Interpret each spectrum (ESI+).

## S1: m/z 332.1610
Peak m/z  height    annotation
86.097    0.03
102.057   0.03
105.071   0.04
116.067   0.04
128.069   0.04
129.067   0.03
130.053   0.08
132.078   0.04
143.050   0.04      C10H7O+
143.072   0.12      C10H9N+•
144.080   0.14
147.045   0.12      C9H7O2+
149.062   0.11
149.102   0.03
153.051   0.03
156.078   0.06
157.060   0.08      C6H9N2O3+
158.044   0.04      C6H8NO4+
158.096   1.00      C11H12N+
159.098   0.13
160.102   0.04
166.051   0.04
168.079   0.22
169.077   0.03
170.062   0.04
170.094   0.08
175.074   0.03
183.088   0.04
184.042   0.14
184.076   0.04
185.107   0.21      C12H13N2+
187.148   0.03
196.079   0.05
223.146   0.04
228.106   0.04
330.147   0.04
Annotation: Ion C17H22N3O4+, likely [M+H]+ of C17H21N3O4; structure open. RT 1.4 min.
Chance of each structure for C17H21N3O4 [M+H]+: CC1NC(C(=O)NC(C(=O)O)C(C)O)Cc2c1[nH]c1ccccc21 (in silico) (0.20); other (0.80)

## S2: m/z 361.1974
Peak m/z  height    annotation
84.044    0.03
86.097    0.04
96.044    0.03
98.097    0.05      C6H12N+
105.037   0.03
114.053   0.04
116.069   0.04
126.056   0.03
130.051   0.13      C5H8NO3+
132.065   0.03
139.049   0.06
143.071   0.03
154.033   0.04
156.074   0.06
157.060   0.06      C6H9N2O3+
158.096   0.33      C11H12N+
159.098   0.08
164.107   0.06      C10H14NO+
166.119   0.04
167.045   0.06      C7H7N2O3+
168.081   0.13      C12H10N+
170.057   0.04
170.095   0.03
182.116   0.13
183.118   0.03
185.055   0.20      C7H9N2O4+
185.105   0.11
196.077   0.06
200.038   0.11
200.128   1.00      C10H18NO3+
201.131   0.10
216.121   0.04
218.140   0.19
307.166   0.10      C16H23N2O4+ (3 H2O lost)
309.175   0.03
325.172   0.08
Annotation: Composition C16H29N2O7+; not identified further. RT 1.3 min.

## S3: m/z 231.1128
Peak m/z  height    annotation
117.059   0.02
118.065   0.06      C8H8N+
130.065   0.19      C9H8N+ indolylmethyl (quinolinium)
142.066   0.02      C10H8N+ (C3H7NO2 lost)
143.073   0.50      C10H9N+•
144.079   0.12
146.060   0.09      C9H8NO+ (C4H7NO lost)
154.065   0.13      C11H8N+ (C2H7NO2 lost)
155.070   0.03
156.081   0.14      C11H10N+ (C2H5NO2 lost)
157.088   0.12      C11H11N+•
158.097   1.00      C11H12N+ (C2H3NO2 lost)
159.099   0.10
167.073   0.05
168.081   0.30      C12H10N+ (CH5NO2 lost)
169.086   0.06
170.095   0.02
172.076   0.02
188.071   0.04      C11H10NO2+ (C2H5N lost)
196.076   0.02      C13H10NO+ (H2O + NH3 lost)
214.086   0.03      C13H12NO2+ (NH3 lost)
Annotation: Neutral formula C13H14N2O2 ([M+H]+); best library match Tetrahydroharman-3-carboxylic acid, SMILES CC1NC(C(=O)O)Cc2c1[nH]c1ccccc21. Belongs to Harmala alkaloids. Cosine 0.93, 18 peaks. RT 1.8 min.

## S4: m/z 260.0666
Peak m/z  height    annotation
70.067    0.07
80.051    0.04
104.050   0.03
114.038   0.04
129.044   0.03
131.060   0.18      C8H7N2+
142.032   0.24
143.060   0.05      C9H7N2+
144.056   0.03
156.055   0.14      C9H6N3+
157.063   0.37      C9H7N3+•
158.069   0.19
159.057   0.07
168.055   0.04
170.071   0.05      C10H8N3+ (C2H2O4 lost)
172.050   0.04
184.050   0.02
185.059   0.04
186.066   0.21      C10H8N3O+ (C2H2O3 lost)
187.049   0.03
187.067   0.02
198.066   0.16      C11H8N3O+ (CH2O3 lost)
214.061   1.00      C11H8N3O2+ (CH2O2 lost)
215.062   0.12
232.071   0.54      C11H10N3O3+ (CO lost)
233.073   0.07
242.055   0.03
260.065   0.06      C12H10N3O4+ precursor
Annotation: Ion C12H10N3O4+, likely [M+H]+ of C12H9N3O4; structure open. RT 1.4 min.

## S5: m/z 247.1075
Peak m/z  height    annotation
118.066   0.04
128.063   0.07
129.070   0.27      C10H9+
130.066   0.13
131.072   0.05
132.081   0.10      C9H10N+
142.065   0.02
143.072   0.04
144.080   0.17      C10H10N+
145.084   0.02
146.060   0.08      C9H8NO+
146.096   0.02
154.066   0.03
155.073   0.06
156.081   1.00      C11H10N+ (C2H5NO3 lost)
157.084   0.11
158.094   0.02
160.075   0.06      C10H10NO+ (C3H5NO2 lost)
168.080   0.05      C12H10N+ (CH5NO3 lost)
170.060   0.10      C11H8NO+ (C2H7NO2 lost)
172.075   0.03
174.091   0.11      C11H12NO+ (C2H3NO2 lost)
184.075   0.08      C12H10NO+ (CH5NO2 lost)
188.070   0.05      C11H10NO2+ (C2H5NO lost)
230.080   0.02
Annotation: Ion C13H15N2O3+, likely [M+H]+ of C13H14N2O3; structure open. RT 1.5 min.
Chance of each structure for C13H14N2O3 [M+H]+: O=C(O)C1Cc2c([nH]c3ccccc23)C(CO)N1 (0.38); 3-(2-acetyl-1H-indol-3-yl)-2-aminopropanoic acid, CC(=O)c1[nH]c2ccccc2c1CC(N)C(=O)O (0.04); 3-(3-acetylindol-3-yl)-2-aminopropanoic acid, CC(=O)C1(CC(N)C(=O)O)C=Nc2ccccc21 (0.03); other (0.55)

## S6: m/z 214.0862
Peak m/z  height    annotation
115.054   0.02
130.065   0.05      C9H8N+ (C4H4O2 lost)
141.069   0.03
143.074   0.03
144.081   0.07      C10H10N+ (C3H2O2 lost)
154.065   0.38      C11H8N+ (C2H4O2 lost)
155.070   0.08
167.073   0.38      C12H9N+•
168.080   1.00      C12H10N+ (CH2O2 lost)
169.086   0.18
170.094   0.03
172.075   0.04
196.076   0.04
Annotation: Composition C13H12NO2+; not identified further. RT 1.8 min.

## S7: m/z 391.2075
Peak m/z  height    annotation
116.071   0.07      C5H10NO2+
128.106   0.03
164.107   0.09      C10H14NO+
170.117   0.02
184.099   0.03
194.119   0.04
212.129   0.17      C11H18NO3+
213.131   0.03
229.155   0.04      C11H21N2O3+
230.138   1.00      C11H20NO4+
231.142   0.11
232.144   0.02
242.102   0.07      C11H16NO5+
248.149   0.09      C11H22NO5+
307.165   0.30      C16H23N2O4+ (CH8O4 lost)
308.169   0.05
337.174   0.03
355.186   0.31      C17H27N2O6+ (2 H2O lost)
356.189   0.06
373.198   0.06      C17H29N2O7+ (H2O lost)
Annotation: Ion C17H31N2O8+, likely [M+H]+ of C17H30N2O8; structure open. Class: Carboxylic acids and derivatives. RT 1.5 min.
Chance of each structure for C17H30N2O8 [M+H]+: CC(C)CC(NCC(=O)C(O)C(O)C(O)CO)C(=O)N1CCCC1C(=O)O (in silico) (0.17); CCC(C)C(NCC(=O)C(O)C(O)C(O)CO)C(=O)N1CCCC1C(=O)O (in silico) (0.03); other (0.80)

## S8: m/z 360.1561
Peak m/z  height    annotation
86.097    0.03
111.053   0.02
130.050   0.13      C5H8NO3+
132.101   0.04      C6H14NO2+
139.051   0.08      C6H7N2O2+
143.073   0.12      C10H9N+•
144.080   0.10      C10H10N+
156.080   0.06      C11H10N+
157.061   0.11      C6H9N2O3+
157.085   0.03
158.026   0.03
158.097   1.00      C11H12N+
159.099   0.13
167.043   0.05
168.080   0.17      C12H10N+
169.076   0.02
170.060   0.06      C11H8NO+
170.094   0.08
184.043   0.03
184.077   0.02
185.056   0.18      C7H9N2O4+
185.106   0.11      C12H13N2+
186.058   0.03
188.073   0.02
196.072   0.05      C8H10N3O3+
197.131   0.02
198.115   0.04
203.069   0.04
231.110   0.02
247.141   0.06
360.160   0.03      C18H22N3O5+ precursor
Annotation: Ion C18H22N3O5+, likely [M+H]+ of C18H21N3O5; structure open. RT 1.8 min.
Chance of each structure for C18H21N3O5 [M+H]+: CC1NC(C(=O)NC(CCC(=O)O)C(=O)O)Cc2c1[nH]c1ccccc21 (in silico) (0.22); other (0.78)

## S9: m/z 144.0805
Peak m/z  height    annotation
91.051    0.07
95.049    0.04
103.054   0.12      C8H7+ (C2H3N lost)
105.046   0.06
115.054   0.29      C9H7+ (CH3N lost)
116.050   0.07      C8H6N+ (C2H4 lost)
117.064   0.13
118.076   0.04
127.053   0.06      C10H7+ (NH3 lost)
128.049   0.17      C9H6N+ (CH4 lost)
129.048   0.06
142.067   0.05
144.080   1.00      C10H10N+ precursor
Annotation: Composition C10H10N+; not identified further. Class: Indoles and derivatives. RT 1.6 min.

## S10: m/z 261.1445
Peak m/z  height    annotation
69.072    0.03
84.045    1.00      C4H6NO+
85.031    0.02
85.048    0.05
86.097    0.79      C5H12N+
87.100    0.03
102.055   0.06      C4H8NO2+
114.055   0.03
130.050   0.42      C5H8NO3+
132.102   0.25      C6H14NO2+
142.050   0.07      C6H8NO3+
151.124   0.03
152.107   0.07      C9H14NO+
156.065   0.02
170.117   0.22      C9H16NO2+ (C2H5NO3 lost)
171.120   0.02
197.128   0.04
198.112   0.41      C10H16NO3+ (CH5NO2 lost)
199.116   0.05
244.118   0.12      C11H18NO5+ (NH3 lost)
Annotation: [M+H]+ of C11H20N2O5: gamma-Glutamylleucine, CC(C)CC(NC(=O)CCC(N)C(=O)O)C(=O)O, or an isomer much like it. Class: Carboxylic acids and derivatives. RT 1.0 min.
Chance of each structure for C11H20N2O5 [M+H]+: gamma-Glutamylleucine, CC(C)CC(NC(=O)CCC(N)C(=O)O)C(=O)O (0.47); gamma-Glu-Ile, CCC(C)C(NC(=O)CCC(N)C(=O)O)C(=O)O (0.05); CC(C)CC(NC(CCC(N)=O)C(=O)O)C(=O)O (0.04); Glu-Leu, CC(C)CC(NC(=O)C(N)CCC(=O)O)C(=O)O (0.03); other (0.41)

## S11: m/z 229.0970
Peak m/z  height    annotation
115.054   0.02
143.073   0.03
144.080   0.02
157.088   0.04
158.096   0.13      C11H12N+ (C2HNO2 lost)
169.076   0.03
170.083   0.03
183.092   1.00      C12H11N2+ (CH2O2 lost)
184.096   0.13
185.107   0.22      C12H13N2+ (CO2 lost)
186.111   0.03
211.086   0.28      C13H11N2O+ (H2O lost)
212.090   0.04
229.097   0.53      C13H13N2O2+ precursor
Annotation: Ion C13H13N2O2+, likely [M+H]+ of C13H12N2O2; structure open. RT 1.4 min.

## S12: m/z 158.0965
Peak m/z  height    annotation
91.055    0.02
115.054   0.12      C9H7+ (C2H5N lost)
116.061   0.06
117.058   0.10
118.064   0.02
128.050   0.03
130.065   0.08      C9H8N+ (C2H4 lost)
142.065   0.12      C10H8N+ (CH4 lost)
143.073   1.00      C10H9N+•
144.076   0.10
156.081   0.08
158.096   0.15      C11H12N+ precursor
Annotation: Composition C11H12N+; not identified further. May be an in-source fragment. May be an in-source fragment of S8. RT 1.8 min.

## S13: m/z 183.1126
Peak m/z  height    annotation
80.050    0.09      C5H6N+
82.067    0.04
94.065    0.03
95.060    0.02
97.077    0.03
107.060   0.07      C6H7N2+ (C3H8O2 lost)
108.069   0.05
109.076   0.06      C6H9N2+ (C3H6O2 lost)
110.083   0.06
121.076   0.23      C7H9N2+ (C2H6O2 lost)
122.084   0.60      C7H10N2+•
123.058   0.03
123.091   1.00      C7H11N2+ (C2H4O2 lost)
124.095   0.08
132.066   0.05
133.078   0.02
135.092   0.42      C8H11N2+ (CH4O2 lost)
136.099   0.14      C8H12N2+•
137.087   0.02
137.105   0.05
138.091   0.03
139.058   0.07
139.087   0.17      C7H11N2O+ (C2H4O lost)
140.071   0.02
147.092   0.09      C9H11N2+ (2 H2O lost)
148.089   0.02
154.073   0.02
165.074   0.05
165.102   0.31      C9H13N2O+ (H2O lost)
166.078   0.04
166.105   0.04
181.103   0.14
183.112   0.12      C9H15N2O2+ precursor
Annotation: Ion C9H15N2O2+, likely [M+H]+ of C9H14N2O2; structure open. Class: Diazines. RT 1.0 min.
Chance of each structure for C9H14N2O2 [M+H]+: Cc1cnc(C)c(CC(O)CO)n1 (in silico) (0.06); Cc1cnc(CC(O)CO)c(C)n1 (in silico) (0.04); 3-(5,6-dimethylpyrazin-2-yl)propane-1,2-diol, Cc1ncc(CC(O)CO)nc1C (in silico) (0.04); other (0.86)

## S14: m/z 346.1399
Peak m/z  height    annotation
72.082    0.04
84.045    0.02
97.041    0.03
116.071   0.14      C5H10NO2+
130.064   0.06      C9H8N+
141.101   0.02
143.045   0.10      C5H7N2O3+
143.073   0.13      C10H9N+•
144.080   0.15      C10H10N+
156.083   0.02
158.096   1.00      C11H12N+
159.096   0.09
168.081   0.19      C12H10N+
169.083   0.05
170.059   0.05      C11H8NO+
170.095   0.06
171.041   0.04      C6H7N2O4+
184.074   0.03
185.107   0.15      C12H13N2+
189.050   0.03
196.075   0.07      C13H10NO+
229.116   0.04
Annotation: Ion C17H20N3O5+, likely [M+H]+ of C17H19N3O5; structure open. Class: Carboxylic acids and derivatives. RT 1.4 min.
Chance of each structure for C17H19N3O5 [M+H]+: CC1NC(C(=O)NC(CC(=O)O)C(=O)O)Cc2c1[nH]c1ccccc21 (in silico) (0.22); other (0.78)

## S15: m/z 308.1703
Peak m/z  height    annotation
72.083    0.06
84.082    0.11
85.030    0.05
112.039   0.06      C5H6NO2+
114.092   0.12      C6H12NO+
120.079   0.09
122.059   0.06
126.090   0.07
127.038   0.11      C6H7O3+
130.125   0.15
132.083   0.09
137.044   0.05      C4H9O5+
142.039   0.06
143.057   0.09
145.071   0.08
146.117   0.21      C7H16NO2+
150.090   0.14
154.086   0.23      C8H12NO2+
156.103   0.15      C8H14NO2+
158.116   0.06
161.070   0.09
162.093   0.06
168.103   0.05      C9H14NO2+
180.102   0.12      C10H14NO2+
198.112   0.53      C10H16NO3+
212.126   0.06
216.123   1.00      C10H18NO4+ (C3H8O3 lost)
217.128   0.09
218.123   0.05
224.129   0.23      C12H18NO3+ (CH8O4 lost)
225.130   0.05
230.138   0.09
248.131   0.07
272.150   0.66      C13H22NO5+ (2 H2O lost)
273.153   0.09
290.160   0.32      C13H24NO6+ (H2O lost)
Annotation: Ion C13H26NO7+, likely [M+H]+ of C13H25NO7; structure open. Class: Carboxylic acids and derivatives. RT 1.0 min.

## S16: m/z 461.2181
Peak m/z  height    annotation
130.065   0.05      C9H8N+
144.081   0.03
154.065   0.03
158.096   0.77      C11H12N+
159.099   0.10
168.081   0.06      C12H10N+
188.070   0.20      C11H10NO2+
189.074   0.02
214.086   0.41      C13H12NO2+
215.090   0.07
231.113   1.00      C13H15N2O2+
232.116   0.15
Annotation: Composition C26H29N4O4+; not identified further. RT 1.8 min.

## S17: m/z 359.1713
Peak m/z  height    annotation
84.045    0.06      C4H6NO+
111.055   0.04      C5H7N2O+
125.034   0.04      C5H5N2O2+
126.055   0.04
130.050   0.26      C5H8NO3+
131.054   0.04
139.051   0.09
143.076   0.04
144.080   0.05      C10H10N+
156.082   0.08
157.061   0.19      C6H9N2O3+
158.096   0.87      C11H12N+
159.096   0.14
164.107   0.07      C10H14NO+
167.044   0.13
168.080   0.22      C12H10N+
169.086   0.04
170.059   0.12      C9H6N4+•
182.117   0.06      C10H16NO2+
184.065   0.04
185.056   0.54      C7H9N2O4+
185.107   0.24      C12H13N2+
186.060   0.05
186.110   0.03
188.101   0.04
196.075   0.23      C13H10NO+
197.081   0.04
200.128   1.00      C10H18NO3+
201.130   0.05
202.082   0.06      C7H12N3O4+
212.091   0.05      C10H14NO4+
213.097   0.03
218.139   0.12
307.166   0.12
325.175   0.10
343.185   0.05
Annotation: Ion C18H23N4O4+, likely [M+H]+ of C18H22N4O4; structure open. Class: Carboxylic acids and derivatives. RT 1.4 min.
Chance of each structure for C18H22N4O4 [M+H]+: CC1NC(C(=O)NC(CCC(N)=O)C(=O)O)Cc2c1[nH]c1ccccc21 (in silico) (0.18); other (0.82)

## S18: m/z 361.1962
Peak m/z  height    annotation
84.043    0.04
86.097    0.06      C5H12N+
112.089   0.03
114.055   0.04      C5H8NO2+
116.072   0.06      C5H10NO2+
130.049   0.05      C5H8NO3+
139.050   0.03
144.079   0.08
152.109   0.05
158.097   0.19      C11H12N+
158.120   0.09
164.109   0.07
166.122   0.04      C10H16NO+
167.047   0.04
168.105   0.04
175.115   0.04
181.102   0.04
182.118   0.08      C10H16NO2+
185.059   0.05      C12H9O2+
185.108   0.06      C12H13N2+
186.114   0.05
197.130   0.03
198.116   0.09
200.127   1.00      C10H18NO3+
201.130   0.10
212.095   0.04
216.116   0.03
218.136   0.15
220.145   0.03
299.100   0.06
307.164   0.19
309.183   0.04
317.105   0.05
325.175   0.04      C16H25N2O5+ (2 H2O lost)
343.184   0.03
359.171   0.04
Annotation: Composition C16H29N2O7+; not identified further. RT 1.7 min.

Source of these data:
Source given for the study: food metagenome
MS platform: maXis
Study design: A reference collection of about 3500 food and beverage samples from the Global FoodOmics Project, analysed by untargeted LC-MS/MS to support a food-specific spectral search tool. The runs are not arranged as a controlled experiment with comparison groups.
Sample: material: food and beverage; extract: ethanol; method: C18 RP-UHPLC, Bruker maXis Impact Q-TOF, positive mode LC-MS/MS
Dataset: Global Foodomics dataset 3500
